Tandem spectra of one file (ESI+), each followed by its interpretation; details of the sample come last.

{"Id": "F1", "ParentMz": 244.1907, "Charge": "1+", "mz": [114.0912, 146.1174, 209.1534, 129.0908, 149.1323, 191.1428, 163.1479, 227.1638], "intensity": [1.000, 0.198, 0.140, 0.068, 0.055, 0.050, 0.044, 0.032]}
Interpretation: C13H26NO3+; most likely C13H25NO3 as [M+H]+. No structure assigned. Class: Fatty Acyls. Observed at 466 s.
Possible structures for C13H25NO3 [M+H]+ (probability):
  methyl 6-(hexanoylamino)hexanoate, CCCCCC(=O)NCCCCCC(=O)OC (32%)
  6-(heptanoylamino)hexanoic acid, CCCCCCC(=O)NCCCCCC(=O)O (6%)
  methyl 6-(4-methylpentanoylamino)hexanoate, COC(=O)CCCCCNC(=O)CCC(C)C (4%)
  other (58%)
Annotated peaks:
  m/z 114.0912 C6H12NO+ (loss of C7H14O2)
  m/z 129.0908 C7H13O2+ (loss of C6H13NO)
  m/z 146.1174 C7H16NO2+ (loss of C6H10O)
  m/z 149.1323 C11H17+ (loss of C2H9NO3)
  m/z 163.1479 C12H19+ (loss of CH7NO3)
  m/z 191.1428 C13H19O+ (loss of 2 H2O + NH3)
  m/z 209.1534 C13H21O2+ (loss of H2O + NH3)

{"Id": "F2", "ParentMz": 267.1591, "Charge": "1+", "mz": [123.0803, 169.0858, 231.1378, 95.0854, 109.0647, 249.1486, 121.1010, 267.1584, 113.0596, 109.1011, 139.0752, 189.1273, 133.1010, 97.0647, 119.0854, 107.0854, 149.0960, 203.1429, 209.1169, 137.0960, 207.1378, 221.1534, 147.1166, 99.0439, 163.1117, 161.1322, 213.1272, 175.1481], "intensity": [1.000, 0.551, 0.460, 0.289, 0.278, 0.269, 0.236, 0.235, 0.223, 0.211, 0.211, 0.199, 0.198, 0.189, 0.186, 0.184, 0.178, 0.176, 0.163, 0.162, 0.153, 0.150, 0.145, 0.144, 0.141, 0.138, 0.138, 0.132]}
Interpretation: Level 3: related to the [M+H]+ ion of 1,2-Dihydro-alpha-santonin, CC1=C2C3OC(=O)C(C)C3CCC2(C)CCC1=O, with +H2O (+18.0106 Da). 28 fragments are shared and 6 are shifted. That gives C15H23O4+. The formula is firmer than the structure. Observed at 466 s.
Annotated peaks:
  m/z 95.0854 C7H11+ (loss of C8H12O4)
  m/z 97.0647 C6H9O+ (loss of C9H14O3)
  m/z 107.0854 C8H11+ (loss of C7H12O4)
  m/z 109.0647 C7H9O+ (loss of C8H14O3)
  m/z 109.1011 C8H13+ (loss of C7H10O4)
  m/z 119.0854 C9H11+ (loss of C6H12O4)
  m/z 133.1010 C10H13+ (loss of C5H10O4)
  m/z 139.0752 C8H11O2+ (loss of C7H12O2)
  m/z 147.1166 C11H15+ (loss of C4H8O4)
  m/z 149.0960 C10H13O+ (loss of C5H10O3)
  m/z 161.1322 C12H17+ (loss of C3H6O4)
  m/z 163.1117 C11H15O+ (loss of C4H8O3)
  m/z 169.0858 C9H13O3+ (loss of C6H10O)
  m/z 175.1481 C13H19+ (loss of C2H4O4)
  m/z 189.1273 C13H17O+ (loss of C2H6O3)
  m/z 203.1429 C14H19O+ (loss of CH2O2 + H2O)
  m/z 207.1378 C13H19O2+ (loss of C2H4O2)
  m/z 221.1534 C14H21O2+ (loss of CH2O2)
  m/z 231.1378 C15H19O2+ (loss of 2 H2O)
  m/z 249.1486 C15H21O3+ (loss of H2O)
  m/z 267.1584 C15H23O4+ precursor

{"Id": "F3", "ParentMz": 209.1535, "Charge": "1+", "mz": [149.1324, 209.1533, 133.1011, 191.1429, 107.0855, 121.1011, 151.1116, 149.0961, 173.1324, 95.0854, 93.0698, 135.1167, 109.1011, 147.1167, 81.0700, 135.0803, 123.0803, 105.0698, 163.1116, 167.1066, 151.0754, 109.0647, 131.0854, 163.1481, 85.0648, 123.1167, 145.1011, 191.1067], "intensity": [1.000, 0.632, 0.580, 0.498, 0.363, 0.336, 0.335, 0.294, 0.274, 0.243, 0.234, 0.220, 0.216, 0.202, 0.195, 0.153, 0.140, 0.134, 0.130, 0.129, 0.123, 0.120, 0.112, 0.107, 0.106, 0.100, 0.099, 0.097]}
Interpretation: The ion is C13H21O2+. Observed at 467 s.
Annotated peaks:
  m/z 81.0700 C6H9+ (loss of C7H12O2)
  m/z 85.0648 C5H9O+ (loss of C8H12O)
  m/z 93.0698 C7H9+ (loss of C6H12O2)
  m/z 95.0854 C7H11+ (loss of C6H10O2)
  m/z 105.0698 C8H9+ (loss of C5H12O2)
  m/z 107.0855 C8H11+ (loss of C5H10O2)
  m/z 109.0647 C7H9O+ (loss of C6H12O)
  m/z 109.1011 C8H13+ (loss of C5H8O2)
  m/z 123.1167 C9H15+ (loss of C4H6O2)
  m/z 131.0854 C10H11+ (loss of C3H10O2)
  m/z 133.1011 C10H13+ (loss of C3H8O2)
  m/z 135.0803 C9H11O+ (loss of C4H10O)
  m/z 135.1167 C10H15+ (loss of C3H6O2)
  m/z 145.1011 C11H13+ (loss of C2H8O2)
  m/z 147.1167 C11H15+ (loss of C2H6O2)
  m/z 149.0961 C10H13O+ (loss of C3H8O)
  m/z 149.1324 C11H17+ (loss of C2H4O2)
  m/z 151.0754 C9H11O2+ (loss of C4H10)
  m/z 151.1116 C10H15O+ (loss of C3H6O)
  m/z 163.1116 C11H15O+ (loss of C2H6O)
  m/z 163.1481 C12H19+ (loss of CH2O2)
  m/z 167.1066 C10H15O2+ (loss of C3H6)
  m/z 173.1324 C13H17+ (loss of 2 H2O)
  m/z 191.1429 C13H19O+ (loss of H2O)
  m/z 209.1533 C13H21O2+ precursor

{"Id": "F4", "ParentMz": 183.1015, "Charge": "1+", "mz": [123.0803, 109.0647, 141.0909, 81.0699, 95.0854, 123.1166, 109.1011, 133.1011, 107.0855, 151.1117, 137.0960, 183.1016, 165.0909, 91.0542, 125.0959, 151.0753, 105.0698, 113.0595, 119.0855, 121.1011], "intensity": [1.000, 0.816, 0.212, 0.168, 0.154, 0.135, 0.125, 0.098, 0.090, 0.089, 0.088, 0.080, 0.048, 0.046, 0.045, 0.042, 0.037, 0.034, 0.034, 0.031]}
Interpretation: The ion is C10H15O3+. Observed at 467 s.
Annotated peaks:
  m/z 81.0699 C6H9+ (loss of C4H6O3)
  m/z 91.0542 C7H7+ (loss of C3H8O3)
  m/z 95.0854 C7H11+ (loss of C3H4O3)
  m/z 107.0855 C8H11+ (loss of C2H4O3)
  m/z 109.0647 C7H9O+ (loss of C3H6O2)
  m/z 109.1011 C8H13+ (loss of C2H2O3)
  m/z 125.0959 C8H13O+ (loss of C2H2O2)
  m/z 141.0909 C8H13O2+ (loss of C2H2O)
  m/z 151.0753 C9H11O2+ (loss of CH4O)
  m/z 165.0909 C10H13O2+ (loss of H2O)
  m/z 183.1016 C10H15O3+ precursor

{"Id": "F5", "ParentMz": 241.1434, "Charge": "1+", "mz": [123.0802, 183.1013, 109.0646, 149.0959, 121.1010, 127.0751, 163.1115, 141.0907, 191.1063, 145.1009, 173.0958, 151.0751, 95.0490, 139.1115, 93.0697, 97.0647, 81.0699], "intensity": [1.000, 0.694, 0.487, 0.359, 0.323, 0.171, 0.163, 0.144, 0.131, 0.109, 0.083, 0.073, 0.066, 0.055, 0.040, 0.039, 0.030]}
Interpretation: The ion is C13H21O4+. Observed at 467 s.
Annotated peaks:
  m/z 95.0490 C6H7O+ (loss of C7H14O3)
  m/z 109.0646 C7H9O+ (loss of C6H12O3)
  m/z 127.0751 C7H11O2+ (loss of C6H10O2)
  m/z 139.1115 C9H15O+ (loss of C4H6O3)
  m/z 141.0907 C8H13O2+ (loss of C5H8O2)
  m/z 145.1009 C11H13+ (loss of C2H8O4)
  m/z 149.0959 C10H13O+ (loss of C3H8O3)
  m/z 151.0751 C9H11O2+ (loss of C4H10O2)
  m/z 163.1115 C11H15O+ (loss of C2H6O3)
  m/z 173.0958 C12H13O+ (loss of CH8O3)
  m/z 183.1013 C10H15O3+ (loss of C3H6O)
  m/z 191.1063 C12H15O2+ (loss of CH6O2)

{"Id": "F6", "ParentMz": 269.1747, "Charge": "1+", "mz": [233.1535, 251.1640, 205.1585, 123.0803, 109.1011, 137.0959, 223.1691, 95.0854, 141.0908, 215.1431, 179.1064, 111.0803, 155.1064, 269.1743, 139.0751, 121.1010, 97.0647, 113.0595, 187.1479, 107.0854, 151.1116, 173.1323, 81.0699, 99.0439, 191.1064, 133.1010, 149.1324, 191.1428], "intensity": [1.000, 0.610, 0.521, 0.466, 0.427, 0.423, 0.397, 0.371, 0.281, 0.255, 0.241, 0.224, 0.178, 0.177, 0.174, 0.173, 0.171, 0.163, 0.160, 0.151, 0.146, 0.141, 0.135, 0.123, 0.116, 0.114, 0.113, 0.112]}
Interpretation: The ion is C15H25O4+. Observed at 466 s.
Annotated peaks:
  m/z 81.0699 C6H9+ (loss of C9H16O4)
  m/z 95.0854 C7H11+ (loss of C8H14O4)
  m/z 97.0647 C6H9O+ (loss of C9H16O3)
  m/z 99.0439 C5H7O2+ (loss of C10H18O2)
  m/z 107.0854 C8H11+ (loss of C7H14O4)
  m/z 109.1011 C8H13+ (loss of C7H12O4)
  m/z 111.0803 C7H11O+ (loss of C8H14O3)
  m/z 113.0595 C6H9O2+ (loss of C9H16O2)
  m/z 133.1010 C10H13+ (loss of C5H12O4)
  m/z 139.0751 C8H11O2+ (loss of C7H14O2)
  m/z 141.0908 C8H13O2+ (loss of C7H12O2)
  m/z 149.1324 C11H17+ (loss of C4H8O4)
  m/z 151.1116 C10H15O+ (loss of C5H10O3)
  m/z 155.1064 C9H15O2+ (loss of C6H10O2)
  m/z 173.1323 C13H17+ (loss of C2H8O4)
  m/z 179.1064 C11H15O2+ (loss of C4H10O2)
  m/z 187.1479 C14H19+ (loss of CH6O4)
  m/z 191.1064 C12H15O2+ (loss of C3H10O2)
  m/z 191.1428 C13H19O+ (loss of C2H6O3)
  m/z 205.1585 C14H21O+ (loss of CH2O2 + H2O)
  m/z 215.1431 C15H19O+ (loss of 3 H2O)
  m/z 223.1691 C14H23O2+ (loss of CH2O2)
  m/z 233.1535 C15H21O2+ (loss of 2 H2O)
  m/z 251.1640 C15H23O3+ (loss of H2O)
  m/z 269.1743 C15H25O4+ precursor

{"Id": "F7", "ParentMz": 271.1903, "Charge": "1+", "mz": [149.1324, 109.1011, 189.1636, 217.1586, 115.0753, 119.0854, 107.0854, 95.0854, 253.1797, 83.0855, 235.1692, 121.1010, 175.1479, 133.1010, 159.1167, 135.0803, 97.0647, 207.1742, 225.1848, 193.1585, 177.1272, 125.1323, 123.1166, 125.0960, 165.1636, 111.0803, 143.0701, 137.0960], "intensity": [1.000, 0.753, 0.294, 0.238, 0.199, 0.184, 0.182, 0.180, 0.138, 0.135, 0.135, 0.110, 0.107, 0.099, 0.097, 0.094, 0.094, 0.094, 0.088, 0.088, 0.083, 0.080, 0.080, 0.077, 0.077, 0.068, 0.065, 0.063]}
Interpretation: Level 3: related to the [M+H]+ ion of Verrucarol, CC1=CC2OC3CC(O)C(C)(C2(CO)CC1)C31CO1, with +H4 (+4.0313 Da). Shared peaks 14, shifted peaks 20. Likely C15H26O4, observed as [M+H]+. The formula is firmer than the structure. Observed at 465 s.
Annotated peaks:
  m/z 83.0855 C6H11+ (loss of C9H16O4)
  m/z 95.0854 C7H11+ (loss of C8H16O4)
  m/z 97.0647 C6H9O+ (loss of C9H18O3)
  m/z 107.0854 C8H11+ (loss of C7H16O4)
  m/z 109.1011 C8H13+ (loss of C7H14O4)
  m/z 119.0854 C9H11+ (loss of C6H16O4)
  m/z 123.1166 C9H15+ (loss of C6H12O4)
  m/z 125.0960 C8H13O+ (loss of C7H14O3)
  m/z 125.1323 C9H17+ (loss of C6H10O4)
  m/z 133.1010 C10H13+ (loss of C5H14O4)
  m/z 135.0803 C9H11O+ (loss of C6H16O3)
  m/z 149.1324 C11H17+ (loss of C4H10O4)
  m/z 159.1167 C12H15+ (loss of C3H12O4)
  m/z 165.1636 C12H21+ (loss of C3H6O4)
  m/z 175.1479 C13H19+ (loss of C2H8O4)
  m/z 177.1272 C12H17O+ (loss of C3H10O3)
  m/z 189.1636 C14H21+ (loss of CH6O4)
  m/z 193.1585 C13H21O+ (loss of C2H6O3)
  m/z 207.1742 C14H23O+ (loss of CH2O2 + H2O)
  m/z 217.1586 C15H21O+ (loss of 3 H2O)
  m/z 235.1692 C15H23O2+ (loss of 2 H2O)
  m/z 253.1797 C15H25O3+ (loss of H2O)

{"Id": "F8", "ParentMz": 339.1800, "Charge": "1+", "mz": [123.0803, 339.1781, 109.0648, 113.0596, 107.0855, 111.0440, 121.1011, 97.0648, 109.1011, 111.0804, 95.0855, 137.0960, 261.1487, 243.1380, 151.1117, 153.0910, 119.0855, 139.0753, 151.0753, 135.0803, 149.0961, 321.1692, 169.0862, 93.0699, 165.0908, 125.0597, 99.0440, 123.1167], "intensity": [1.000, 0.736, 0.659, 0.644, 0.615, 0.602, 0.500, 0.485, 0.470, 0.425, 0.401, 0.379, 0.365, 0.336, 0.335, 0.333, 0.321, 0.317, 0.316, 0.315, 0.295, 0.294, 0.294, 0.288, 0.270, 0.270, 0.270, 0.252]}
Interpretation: C18H27O6+; most likely C18H26O6 as [M+H]+. No structure assigned. Observed at 465 s.
Annotated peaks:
  m/z 93.0699 C7H9+
  m/z 95.0855 C7H11+
  m/z 97.0648 C6H9O+
  m/z 99.0440 C5H7O2+
  m/z 107.0855 C8H11+
  m/z 109.0648 C7H9O+
  m/z 109.1011 C8H13+
  m/z 111.0440 C6H7O2+
  m/z 111.0804 C7H11O+
  m/z 113.0596 C6H9O2+
  m/z 119.0855 C9H11+
  m/z 123.1167 C9H15+
  m/z 125.0597 C7H9O2+
  m/z 135.0803 C9H11O+
  m/z 139.0753 C8H11O2+
  m/z 149.0961 C10H13O+ (loss of C8H14O5)
  m/z 151.0753 C9H11O2+ (loss of C9H16O4)
  m/z 151.1117 C10H15O+ (loss of C8H12O5)
  m/z 153.0910 C9H13O2+ (loss of C9H14O4)
  m/z 165.0908 C10H13O2+ (loss of C8H14O4)
  m/z 169.0862 C9H13O3+ (loss of C9H14O3)
  m/z 243.1380 C16H19O2+ (loss of C2H8O4)
  m/z 261.1487 C16H21O3+ (loss of C2H6O3)
  m/z 321.1692 C18H25O5+ (loss of H2O)
  m/z 339.1781 C18H27O6+ precursor

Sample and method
Source given for the study: environmental samples
Instrument: Q Exactive
Study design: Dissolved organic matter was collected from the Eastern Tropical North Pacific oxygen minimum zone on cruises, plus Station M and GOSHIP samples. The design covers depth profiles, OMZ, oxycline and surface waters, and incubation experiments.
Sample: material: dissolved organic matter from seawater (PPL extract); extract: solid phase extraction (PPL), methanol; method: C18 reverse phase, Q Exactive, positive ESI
Title: Lab ETNP 2017 and 2018
